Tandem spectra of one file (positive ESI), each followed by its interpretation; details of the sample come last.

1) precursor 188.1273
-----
58.0666: 25
114.0910: 55 <C6H12NO+>
126.1253: 4
188.1272: 100 <precursor>
-----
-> Ion formula C9H18NO3+; adduct and structure open. (p = 0.99). It comes off at 554 s.

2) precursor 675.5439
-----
45.0447: 3
67.0148: 2
95.0814: 2
124.9986: 3
184.0724: 100 <C5H15NO4P+>
184.8411: 3
185.0741: 11
338.3390: 5
485.2409: 3
675.5408: 13 <precursor>
-----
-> Fragments are those of a sphingomyelin. Mass fits SM 32:1;O2, C37H75N2O6P, as [M+H]+. It comes off at 149 s.

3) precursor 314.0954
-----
55.0540: 1 <C4H7+>
72.0816: 4 <C4H10N+>
95.0681: 1
136.0353: 2
137.1043: 1 <C6H14N2Na+>
155.0403: 1
156.0265: 2 <C4H7NNaO4+>
159.0745: 2 <C4H12N2NaO3+>
162.0978: 1
166.0674: 1
167.0686: 1
178.0241: 1 <C7H4N3O3+>
181.0563: 5
181.0909: 2
182.0417: 13 <C6H9NNaO4+>
210.0830: 2
211.0652: 2
225.0810: 3
238.0793: 2 <C8H13N3NaO4+>
253.0783: 1 <C9H14N2NaO5+>
254.0702: 2
254.8636: 2
255.0806: 2
255.1035: 2
256.0125: 1
256.0899: 15 <C8H15N3NaO5+>
257.0735: 5 <C8H14N2NaO6+>
314.0952: 100 <precursor>
-----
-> C10H17N3NaO7+; most likely C10H17N3O7 as [M+Na]+. No structure assigned. Likely class: Carboxylic acids and derivatives. (p = 0.93). It comes off at 860 s.
Possible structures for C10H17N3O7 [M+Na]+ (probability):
- NC(=O)CN(CCN(CC(=O)O)CC(=O)O)CC(=O)O (45%)
- O=C(O)CNC(=O)CNCCN(CC(=O)O)CC(=O)O (in silico) (5%)
- other (50%)

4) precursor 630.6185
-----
45.0453: 10
57.0348: 4
57.0691: 4
59.0613: 9
69.0700: 5 <C5H9+>
93.0712: 3
109.0614: 6
137.1325: 5 <C10H17+>
177.1120: 3
250.2523: 13 <C17H32N+>
252.2645: 8
259.1372: 3
262.2513: 69 <C18H32N+>
263.2543: 9
264.2678: 100 <C18H34N+>
265.2704: 16
280.2607: 6
282.2791: 7 <C18H36NO+>
283.2821: 5
368.3870: 5 <C24H50NO+>
369.3823: 4
378.3411: 4
406.3172: 3
586.5143: 7
601.6088: 4
612.6023: 23
613.6110: 13 <C42H79NO+•>
630.6154: 99 <precursor>
-----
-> Fragments are those of a ceramide. Mass fits Cer 42:2;O2, C42H81NO3, as [M+H-H2O]+. It comes off at 57 s.

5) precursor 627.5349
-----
57.0699: 5 <C4H9+>
67.0544: 2 <C5H7+>
69.0700: 2 <C5H9+>
71.0861: 4 <C5H11+>
79.0541: 2
81.0707: 3 <C6H9+>
83.0855: 3 <C6H11+>
85.1011: 4 <C6H13+>
91.0543: 3 <C7H7+>
93.0697: 2 <C7H9+>
95.0856: 5 <C7H11+>
97.1016: 2 <C7H13+>
109.1017: 2 <C8H13+>
111.1156: 2
119.0860: 1
121.1002: 2
123.1156: 2
133.1010: 2 <C10H13+>
135.1158: 2
137.1308: 2
165.1641: 1
203.1789: 8 <C15H23+>
267.2666: 2 <C18H35O+>
269.2262: 3 <C20H29+>
339.2859: 1
341.3040: 41 <C21H41O3+>
342.3080: 4
627.5339: 100 <precursor>
-----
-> C41H71O4+; most likely C41H72O5 as [M+H-H2O]+. No structure assigned. Likely class: Glycerolipids. (p = 0.90). It comes off at 422 s.

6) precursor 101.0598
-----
41.0394: 16 <C3H5+>
44.9969: 7 <CHO2+>
45.0344: 16 <C2H5O+>
55.0546: 100 <C4H7+>
59.0494: 50 <C3H7O+>
-----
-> Ion formula C5H9O2+; adduct and structure open. (p = 1.00). It comes off at 484 s.

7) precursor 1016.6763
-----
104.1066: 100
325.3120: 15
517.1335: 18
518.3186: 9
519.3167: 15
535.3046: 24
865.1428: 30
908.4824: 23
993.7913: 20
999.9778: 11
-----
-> Unknown. It comes off at 376 s.

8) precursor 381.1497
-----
42.0342: 4
58.0658: 3 <C3H8N+>
70.0651: 81 <C4H8N+>
71.0676: 4
72.0811: 15 <C4H10N+>
86.0596: 11 <C4H8NO+>
88.0378: 3
114.0543: 45 <C5H8NO2+>
114.0916: 12 <C6H12NO+>
116.0692: 2
116.1050: 11
132.0661: 56 <C5H10NO3+>
133.0717: 3
134.1139: 3
160.0599: 100 <C6H10NO4+ (piece *CCN(CC(=O)O)CC(=O)O)>
161.0626: 11
176.0914: 8 <C7H14NO4+>
178.1014: 5
203.1751: 8 <C10H23N2O2+>
291.1541: 25 <C12H23N2O6+>
317.1211: 3
323.1475: 3
335.1018: 4
335.1438: 11 <C13H23N2O8+>
346.2644: 2
352.9604: 2
372.4170: 5
381.1506: 9 <precursor>
-----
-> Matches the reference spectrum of EGTA. Formula C14H24N2O10, ion [M+H]+, structure O=C(O)CN(CCOCCOCCN(CC(=O)O)CC(=O)O)CC(=O)O. Class: Organic acids and derivatives / Carboxylic acids and derivatives. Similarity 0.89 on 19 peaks. It comes off at 853 s.

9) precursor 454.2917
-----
44.0503: 100 <C2H6N+>
45.0525: 4
57.0335: 2
59.0612: 16
62.0601: 38 <C2H8NO+>
83.0847: 4 <C6H11+>
95.0846: 6 <C7H11+>
173.0232: 6
184.0711: 6
191.0710: 4
216.0628: 3
239.2342: 8
282.2809: 9
313.2720: 56 <C19H37O3+>
314.2694: 4 <C18H36NO3+>
315.7003: 3
393.2400: 9 <C19H38O6P+>
-----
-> Ion formula C21H45NO7P+; adduct and structure open. Likely class: Glycerophospholipids. (p = 1.00). It comes off at 417 s.

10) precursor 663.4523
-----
57.0699: 8 <C4H9+>
73.0608: 4
230.1769: 11
233.1165: 4
294.2178: 3
337.1603: 4
495.2729: 15
496.2633: 3
551.3283: 50 <C34H48O4P+>
603.1082: 4
607.3884: 100 <C38H56O4P+>
608.3961: 9
608.6207: 4
647.0555: 4
663.4534: 64 <precursor>
-----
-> C42H64O4P+; most likely C42H63O4P as [M+H]+. No structure assigned. Likely class: Organic phosphoric acids and derivatives. (p = 0.95). It comes off at 1306 s.
Possible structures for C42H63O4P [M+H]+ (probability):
- Tris(2,4-di-tert-butylphenyl)phosphate, CC(C)(C)c1ccc(OP(=O)(Oc2ccc(C(C)(C)C)cc2C(C)(C)C)Oc2ccc(C(C)(C)C)cc2C(C)(C)C)c(C(C)(C)C)c1 (31%)
- other (69%)

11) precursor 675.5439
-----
117.0892: 4
184.0722: 100 <C5H15NO4P+>
185.0746: 12
675.5445: 18 <precursor>
-----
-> Lipid: SM 32:1;O2 (C37H75N2O6P, [M+H]+). It comes off at 186 s.

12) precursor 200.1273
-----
67.0515: 7
69.0355: 7
88.0763: 17 <C4H10NO+>
89.0699: 10
95.0507: 9
108.0802: 12 <C7H10N+>
113.0590: 34 <C6H9O2+>
120.0796: 7 <C8H10N+>
122.0599: 15 <C7H8NO+>
125.0950: 8 <C8H13O+>
137.0737: 4
140.1062: 100 <C8H14NO+>
169.1654: 22
182.1123: 11
200.1274: 92 <precursor>
-----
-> Ion formula C10H18NO3+; adduct and structure open. (p = 0.99). It comes off at 476 s.

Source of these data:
Source: Homo sapiens
Instrument: 6545 Q-TOF LC/MS
Dataset: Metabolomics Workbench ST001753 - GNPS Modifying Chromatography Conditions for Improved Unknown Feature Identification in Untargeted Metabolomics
